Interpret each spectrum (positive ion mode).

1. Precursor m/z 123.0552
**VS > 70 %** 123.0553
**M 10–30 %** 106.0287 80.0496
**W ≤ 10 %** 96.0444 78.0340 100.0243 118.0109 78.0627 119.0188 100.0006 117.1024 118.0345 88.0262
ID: Ion formula C6H7N2O+; adduct and structure open. Likely class: Pyridines and derivatives. Retention time: 64 s.
Annotated peaks: 78.0340 C5H4N+ (CH3NO lost); 80.0496 C5H6N+ (HNCO lost); 96.0444 C5H6NO+ (HCN lost); 106.0287 C6H4NO+ (NH3 lost); 123.0553 precursor

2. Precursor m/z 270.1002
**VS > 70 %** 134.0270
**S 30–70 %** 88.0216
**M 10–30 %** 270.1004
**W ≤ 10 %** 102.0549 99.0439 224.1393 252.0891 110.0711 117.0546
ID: C9H20NO6S+; most likely C9H19NO6S as [M+H]+. No structure assigned. Likely class: Carboxylic acids and derivatives. Retention time: 67 s.
Possible structures for C9H19NO6S [M+H]+ (probability): NC(CCSCC(O)C(O)C(O)CO)C(=O)O (in silico) (0.18); something else (0.82)
Annotated peaks: 88.0216 C3H6NS+; 102.0549 C4H8NO2+; 134.0270 C4H8NO2S+; 270.1004 precursor

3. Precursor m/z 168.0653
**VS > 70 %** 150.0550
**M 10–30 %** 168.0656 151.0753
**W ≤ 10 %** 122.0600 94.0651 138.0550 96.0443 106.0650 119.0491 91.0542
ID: C8H10NO3+; most likely C8H9NO3 as [M+H]+. No structure assigned. Likely class: Pyridines and derivatives. Retention time: 72 s.
Possible structures for C8H9NO3 [M+H]+ (probability): Pyridoxal, Cc1ncc(CO)c(C=O)c1O (0.15); something else (0.85)
Annotated peaks: 94.0651 C6H8N+ (C2H2O3 lost); 122.0600 C7H8NO+ (CH2O2 lost); 138.0550 C7H8NO2+ (CH2O lost); 150.0550 C8H8NO2+ (H2O lost); 168.0656 precursor

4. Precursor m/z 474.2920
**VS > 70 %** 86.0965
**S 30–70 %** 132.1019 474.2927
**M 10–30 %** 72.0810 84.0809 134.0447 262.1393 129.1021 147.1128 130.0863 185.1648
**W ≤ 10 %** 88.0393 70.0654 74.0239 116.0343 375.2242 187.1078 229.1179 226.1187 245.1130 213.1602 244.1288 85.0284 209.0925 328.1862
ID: C21H40N5O7+; most likely C21H39N5O7 as [M+H]+. No structure assigned. Likely class: Polypeptides. Retention time: 75 s.
Possible structures for C21H39N5O7 [M+H]+ (probability): CC(C)CC(NC(=O)C(N)C(C)C)C(=O)NC(CC(=O)O)C(=O)NC(CCCCN)C(=O)O (in silico) (0.10); CCC(C)C(NC(=O)C(N)C(C)C)C(=O)NC(CC(=O)O)C(=O)NC(CCCCN)C(=O)O (in silico) (0.05); something else (0.85)
Annotated peaks: 70.0654 C4H8N+; 72.0810 C4H10N+; 74.0239 C2H4NO2+; 84.0809 C5H10N+; 86.0965 C5H12N+; 88.0393 C3H6NO2+; 116.0343 C4H6NO3+; 129.1021 C6H13N2O+; 130.0863 C6H12NO2+; 132.1019 C6H14NO2+; 134.0447 C4H8NO4+; 147.1128 C6H15N2O2+; 185.1648 C10H21N2O+; 262.1393 C10H20N3O5+; 375.2242 C16H31N4O6+ (C5H9NO lost); 474.2927 precursor

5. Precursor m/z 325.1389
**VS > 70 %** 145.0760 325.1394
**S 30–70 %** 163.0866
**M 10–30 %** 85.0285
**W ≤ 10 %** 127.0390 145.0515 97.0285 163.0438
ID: C15H21N2O6+; most likely C15H20N2O6 as [M+H]+. No structure assigned. Likely class: Organooxygen compounds. Retention time: 76 s.
Possible structures for C15H20N2O6 [M+H]+ (probability): Cc1ccc2nc(COC3OC(CO)C(O)C(O)C3O)[nH]c2c1 (in silico) (0.14); something else (0.86)
Annotated peaks: 85.0285 C4H5O2+; 97.0285 C5H5O2+; 127.0390 C6H7O3+; 145.0760 C9H9N2+; 163.0866 C9H11N2O+; 325.1394 precursor

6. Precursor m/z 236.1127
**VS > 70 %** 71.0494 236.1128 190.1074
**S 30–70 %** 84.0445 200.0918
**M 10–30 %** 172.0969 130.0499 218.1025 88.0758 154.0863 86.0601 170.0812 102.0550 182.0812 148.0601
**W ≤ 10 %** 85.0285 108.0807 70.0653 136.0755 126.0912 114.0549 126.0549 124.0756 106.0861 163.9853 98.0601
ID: C9H18NO6+; most likely C9H17NO6 as [M+H]+. No structure assigned. Likely class: Carboxylic acids and derivatives. Retention time: 87 s.
Annotated peaks: 70.0653 C4H8N+; 71.0494 C4H7O+; 84.0445 C4H6NO+; 85.0285 C4H5O2+; 86.0601 C4H8NO+; 88.0758 C4H10NO+; 102.0550 C4H8NO2+; 108.0807 C7H10N+; 130.0499 C5H8NO3+; 148.0601 C5H10NO4+ (C4H8O2 lost); 154.0863 C8H12NO2+ (CH6O4 lost); 170.0812 C8H12NO3+ (CH6O3 lost); 172.0969 C8H14NO3+ (CH2O2 + H2O lost); 182.0812 C9H12NO3+ (3 H2O lost); 190.1074 C8H16NO4+ (CH2O2 lost); 200.0918 C9H14NO4+ (2 H2O lost); 218.1025 C9H16NO5+ (H2O lost); 236.1128 precursor

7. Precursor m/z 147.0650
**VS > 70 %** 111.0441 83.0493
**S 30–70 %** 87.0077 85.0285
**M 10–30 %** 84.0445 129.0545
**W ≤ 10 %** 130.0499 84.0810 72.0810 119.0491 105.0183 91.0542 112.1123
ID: Ion formula C6H11O4+; adduct and structure open. May be an in-source fragment. Retention time: 103 s.
Annotated peaks: 83.0493 C5H7O+ (CH2O2 + H2O lost); 85.0285 C4H5O2+ (C2H6O2 lost); 87.0077 C3H3O3+ (C3H8O lost); 105.0183 C3H5O4+ (C3H6 lost); 111.0441 C6H7O2+ (2 H2O lost); 129.0545 C6H9O3+ (H2O lost)

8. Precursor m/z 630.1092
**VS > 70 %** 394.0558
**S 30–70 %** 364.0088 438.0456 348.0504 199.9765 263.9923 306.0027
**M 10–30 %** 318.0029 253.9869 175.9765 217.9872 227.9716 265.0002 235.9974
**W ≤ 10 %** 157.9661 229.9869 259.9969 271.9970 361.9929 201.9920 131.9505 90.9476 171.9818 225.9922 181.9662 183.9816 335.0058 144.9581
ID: No confident match or formula. Retention time: 105 s.

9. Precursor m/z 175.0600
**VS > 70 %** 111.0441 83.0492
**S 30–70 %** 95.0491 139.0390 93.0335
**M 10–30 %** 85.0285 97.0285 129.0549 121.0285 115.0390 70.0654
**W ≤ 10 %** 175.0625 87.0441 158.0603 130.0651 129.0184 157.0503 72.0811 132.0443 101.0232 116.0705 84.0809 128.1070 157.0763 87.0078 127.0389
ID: [M+H-H2O]+, C7H12O6, O=C(O)C1(O)CC(O)C(O)C(O)C1, Quinic acid [level 2]. Belongs to Organic oxygen compounds > Organooxygen compounds. Retention time: 106 s.
Annotated peaks: 83.0492 C5H7O+ (C2H4O4 lost); 85.0285 C4H5O2+ (C3H6O3 lost); 87.0078 C3H3O3+ (C4H8O2 lost); 87.0441 C4H7O2+ (C3H4O3 lost); 93.0335 C6H5O+ (CH6O4 lost); 95.0491 C6H7O+ (CH4O4 lost); 97.0285 C5H5O2+ (C2H6O3 lost); 111.0441 C6H7O2+ (CH2O2 + H2O lost); 115.0390 C5H7O3+ (C2H4O2 lost); 121.0285 C7H5O2+ (3 H2O lost); 129.0549 C6H9O3+ (CH2O2 lost); 139.0390 C7H7O3+ (2 H2O lost); 157.0503 C7H9O4+ (H2O lost)

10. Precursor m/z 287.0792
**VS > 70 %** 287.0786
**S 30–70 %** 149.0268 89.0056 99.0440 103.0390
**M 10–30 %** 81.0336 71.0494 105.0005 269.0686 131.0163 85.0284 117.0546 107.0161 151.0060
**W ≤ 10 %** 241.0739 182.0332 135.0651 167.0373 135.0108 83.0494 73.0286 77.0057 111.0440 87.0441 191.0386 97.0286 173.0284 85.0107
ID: C9H19O8S+; most likely C9H18O8S as [M+H]+. No structure assigned. Retention time: 106 s.
Possible structures for C9H18O8S [M+H]+ (probability): O=C(O)C(O)CCS(=O)CC(O)C(O)C(O)CO (in silico) (0.13); something else (0.87)
Annotated peaks: 71.0494 C4H7O+; 73.0286 C3H5O2+; 77.0057 C2H5OS+; 81.0336 C5H5O+; 83.0494 C5H7O+; 85.0107 C4H5S+; 85.0284 C4H5O2+; 87.0441 C4H7O2+; 89.0056 C3H5OS+; 97.0286 C5H5O2+; 99.0440 C5H7O2+; 103.0390 C4H7O3+; 105.0005 C3H5O2S+; 107.0161 C3H7O2S+; 111.0440 C6H7O2+; 117.0546 C5H9O3+; 131.0163 C5H7O2S+; 135.0108 C4H7O3S+; 135.0651 C5H11O4+; 149.0268 C5H9O3S+; 151.0060 C4H7O4S+; 167.0373 C5H11O4S+; 173.0284 C3H9O8+; 241.0739 C8H17O6S+ (CH2O2 lost); 269.0686 C9H17O7S+ (H2O lost); 287.0786 precursor

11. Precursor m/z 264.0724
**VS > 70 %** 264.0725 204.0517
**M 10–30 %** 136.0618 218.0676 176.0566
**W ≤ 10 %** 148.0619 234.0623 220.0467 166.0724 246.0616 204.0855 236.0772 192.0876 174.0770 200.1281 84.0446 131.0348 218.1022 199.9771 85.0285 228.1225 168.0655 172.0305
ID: C10H10N5O4+; most likely C10H9N5O4 as [M+H]+. No structure assigned. Retention time: 127 s.
Annotated peaks: 136.0618 C5H6N5+; 148.0619 C6H6N5+; 166.0724 C6H8N5O+ (C4H2O3 lost); 176.0566 C7H6N5O+ (C3H4O3 lost); 204.0517 C8H6N5O2+ (C2H4O2 lost); 218.0676 C9H8N5O2+ (CH2O2 lost); 220.0467 C8H6N5O3+ (C2H4O lost); 234.0623 C9H8N5O3+ (CH2O lost); 246.0616 C10H8N5O3+ (H2O lost); 264.0725 precursor

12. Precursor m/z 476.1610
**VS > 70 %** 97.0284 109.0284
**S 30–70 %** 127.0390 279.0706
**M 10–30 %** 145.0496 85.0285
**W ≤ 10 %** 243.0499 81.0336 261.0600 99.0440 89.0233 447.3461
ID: C16H30NO15+; most likely C16H26O15 as [M+NH4]+. No structure assigned. Likely class: Saccharolipids. Retention time: 132 s.
Possible structures for C16H26O15 [M+NH4]+ (probability): O=C(O)CC(O)C(=O)OCC1OC(O)C(O)C(O)C1OC1OC(CO)C(O)C(O)C1O (0.11); O=C(O)CC(O)C(=O)OCC1(OC2OC(CO)C(O)C(O)C2O)OC(CO)C(O)C1O (0.05); O=C(O)CC(O)C(=O)OCC1OC(OC2(CO)OC(CO)C(O)C2O)C(O)C(O)C1O (in silico) (0.04); something else (0.80)
Annotated peaks: 81.0336 C5H5O+; 85.0285 C4H5O2+; 89.0233 C3H5O3+; 97.0284 C5H5O2+; 99.0440 C5H7O2+; 109.0284 C6H5O2+; 127.0390 C6H7O3+; 145.0496 C6H9O4+; 243.0499 C10H11O7+; 261.0600 C10H13O8+; 279.0706 C10H15O9+

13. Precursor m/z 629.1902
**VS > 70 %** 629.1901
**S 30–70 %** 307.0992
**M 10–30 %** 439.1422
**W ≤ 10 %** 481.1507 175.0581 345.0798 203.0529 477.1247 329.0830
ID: C22H38NaO19+; most likely C22H38O19 as [M+Na]+. No structure assigned. Likely class: Organooxygen compounds. Retention time: 133 s.
Possible structures for C22H38O19 [M+Na]+ (probability): COC1C(C(=O)O)OC(OC2C(OC3COC(OC(CO)C(O)C(O)CO)C(O)C3O)OCC(O)C2O)C(O)C1O (0.45); something else (0.55)
Annotated peaks: 175.0581 C5H12NaO5+; 203.0529 C6H12NaO6+; 307.0992 C10H20NaO9+; 345.0798 C12H18NaO10+; 439.1422 C15H28NaO13+; 629.1901 precursor

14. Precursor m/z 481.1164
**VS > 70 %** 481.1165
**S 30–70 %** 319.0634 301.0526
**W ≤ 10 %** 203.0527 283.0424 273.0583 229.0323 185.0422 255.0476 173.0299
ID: C16H26NaO15+; most likely C16H26O15 as [M+Na]+. No structure assigned. Retention time: 136 s.
Annotated peaks: 185.0422 C6H10NaO5+; 203.0527 C6H12NaO6+; 229.0323 C7H10NaO7+; 273.0583 C9H14NaO8+; 283.0424 C10H12NaO8+; 301.0526 C10H14NaO9+; 319.0634 C10H16NaO10+; 481.1165 precursor

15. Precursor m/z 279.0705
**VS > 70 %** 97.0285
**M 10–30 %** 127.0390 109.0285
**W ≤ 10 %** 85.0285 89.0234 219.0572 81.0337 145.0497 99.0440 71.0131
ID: Ion formula C10H15O9+; adduct and structure open. Retention time: 138 s.
Annotated peaks: 85.0285 C4H5O2+; 89.0234 C3H5O3+; 97.0285 C5H5O2+; 109.0285 C6H5O2+; 127.0390 C6H7O3+

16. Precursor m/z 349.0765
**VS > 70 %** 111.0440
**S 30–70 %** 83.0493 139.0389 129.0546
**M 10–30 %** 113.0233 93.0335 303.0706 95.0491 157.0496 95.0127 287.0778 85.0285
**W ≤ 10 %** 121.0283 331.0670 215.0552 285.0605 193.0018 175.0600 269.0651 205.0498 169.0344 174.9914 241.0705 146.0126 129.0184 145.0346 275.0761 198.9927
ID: Ion formula C13H17O11+; adduct and structure open. Retention time: 144 s.
Annotated peaks: 83.0493 C5H7O+; 85.0285 C4H5O2+; 93.0335 C6H5O+; 95.0127 C5H3O2+; 95.0491 C6H7O+; 111.0440 C6H7O2+; 113.0233 C5H5O3+; 121.0283 C7H5O2+; 129.0546 C6H9O3+; 139.0389 C7H7O3+; 157.0496 C7H9O4+; 169.0344 C4H9O7+; 175.0600 C7H11O5+; 205.0498 C11H9O4+; 215.0552 C9H11O6+; 269.0651 C12H13O7+ (CH4O4 lost); 285.0605 C12H13O8+ (CH2O2 + H2O lost); 303.0706 C12H15O9+ (CH2O2 lost); 331.0670 C13H15O10+ (H2O lost)

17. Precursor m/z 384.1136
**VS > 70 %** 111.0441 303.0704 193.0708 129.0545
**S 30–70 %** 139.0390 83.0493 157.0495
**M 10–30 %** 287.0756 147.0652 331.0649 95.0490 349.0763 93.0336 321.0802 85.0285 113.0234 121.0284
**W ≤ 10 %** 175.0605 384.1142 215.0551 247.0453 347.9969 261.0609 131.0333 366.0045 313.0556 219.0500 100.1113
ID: Ion formula C13H22NO12+; adduct and structure open. Retention time: 149 s.
Annotated peaks: 83.0493 C5H7O+; 85.0285 C4H5O2+; 93.0336 C6H5O+; 95.0490 C6H7O+; 111.0441 C6H7O2+; 113.0234 C5H5O3+; 121.0284 C7H5O2+; 129.0545 C6H9O3+; 139.0390 C7H7O3+; 147.0652 C6H11O4+; 157.0495 C7H9O4+; 175.0605 C7H11O5+; 193.0708 C7H13O6+; 215.0551 C9H11O6+; 247.0453 C9H11O8+; 287.0756 C12H15O8+ (CH7NO4 lost); 303.0704 C12H15O9+ (CH7NO3 lost); 331.0649 C13H15O10+ (2 H2O + NH3 lost); 349.0763 C13H17O11+ (H2O + NH3 lost); 384.1142 precursor

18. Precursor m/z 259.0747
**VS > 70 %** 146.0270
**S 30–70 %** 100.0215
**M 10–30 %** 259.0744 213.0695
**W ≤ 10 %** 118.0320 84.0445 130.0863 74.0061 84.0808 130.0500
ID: Ion formula C10H15N2O4S+; adduct and structure open. Likely class: Carboxylic acids and derivatives. Retention time: 156 s.
Annotated peaks: 100.0215 C4H6NS+; 118.0320 C4H8NOS+; 146.0270 C5H8NO2S+; 213.0695 C9H13N2O2S+ (CH2O2 lost); 259.0744 precursor

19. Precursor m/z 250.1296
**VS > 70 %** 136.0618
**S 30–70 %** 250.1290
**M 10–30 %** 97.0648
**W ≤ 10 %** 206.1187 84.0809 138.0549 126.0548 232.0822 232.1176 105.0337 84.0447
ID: Ion formula C11H16N5O2+; adduct and structure open. Retention time: 161 s.
Annotated peaks: 84.0809 C5H10N+; 97.0648 C6H9O+; 126.0548 C6H8NO2+; 136.0618 C5H6N5+; 138.0549 C7H8NO2+; 250.1290 precursor

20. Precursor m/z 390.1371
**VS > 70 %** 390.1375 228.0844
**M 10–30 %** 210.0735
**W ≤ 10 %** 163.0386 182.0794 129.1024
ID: C14H25NNaO10+; most likely C14H25NO10 as [M+Na]+. No structure assigned. Retention time: 173 s.
Annotated peaks: 163.0386 C9H7O3+; 210.0735 C8H13NNaO4+; 228.0844 C8H15NNaO5+; 390.1375 precursor

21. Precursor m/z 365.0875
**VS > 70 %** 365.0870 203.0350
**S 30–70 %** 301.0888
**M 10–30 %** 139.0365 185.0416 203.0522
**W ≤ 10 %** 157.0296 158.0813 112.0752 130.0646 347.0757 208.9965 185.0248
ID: C12H22NaO9S+; most likely C12H22O9S as [M+Na]+. No structure assigned. Likely class: Fatty Acyls. Retention time: 174 s.
Possible structures for C12H22O9S [M+Na]+ (probability): C[S+]([O-])CCCC(OC1OC(CO)C(O)C(O)C1O)C(=O)O (in silico) (0.11); something else (0.89)
Annotated peaks: 139.0365 C5H8NaO3+; 157.0296 C5H10NaO2S+; 203.0350 C6H12NaO4S+; 203.0522 C6H12NaO6+; 301.0888 C11H18NaO8+ (CH4OS lost); 365.0870 precursor

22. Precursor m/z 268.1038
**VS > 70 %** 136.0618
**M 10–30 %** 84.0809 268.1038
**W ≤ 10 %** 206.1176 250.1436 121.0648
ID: Ion formula C10H14N5O4+; adduct and structure open. Retention time: 177 s.
Possible structures for C10H13N5O4 [M+H]+ (probability): 2-(hydroxymethyl)-5-(2-imino-1H-purin-9-yl)oxolane-3,4-diol, N=c1nc2c(c[nH]1)ncn2C1OC(CO)C(O)C1O (0.12); Adenosine, Nc1ncnc2c1ncn2C1OC(CO)C(O)C1O (0.08); 2-(6-aminopurin-9-yl)-5-methoxyoxolane-3,4-diol, COC1OC(n2cnc3c(N)ncnc32)C(O)C1O (0.05); something else (0.75)
Annotated peaks: 84.0809 C5H10N+; 136.0618 C5H6N5+; 268.1038 precursor

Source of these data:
Sample origin: Solanum lycopersicum
MS platform: Q Exactive
Method: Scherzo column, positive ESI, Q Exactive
Extract: methanol-water (1:1)
Material: Leaves
Data set: Tomato Endophyte Positive Mode
Repository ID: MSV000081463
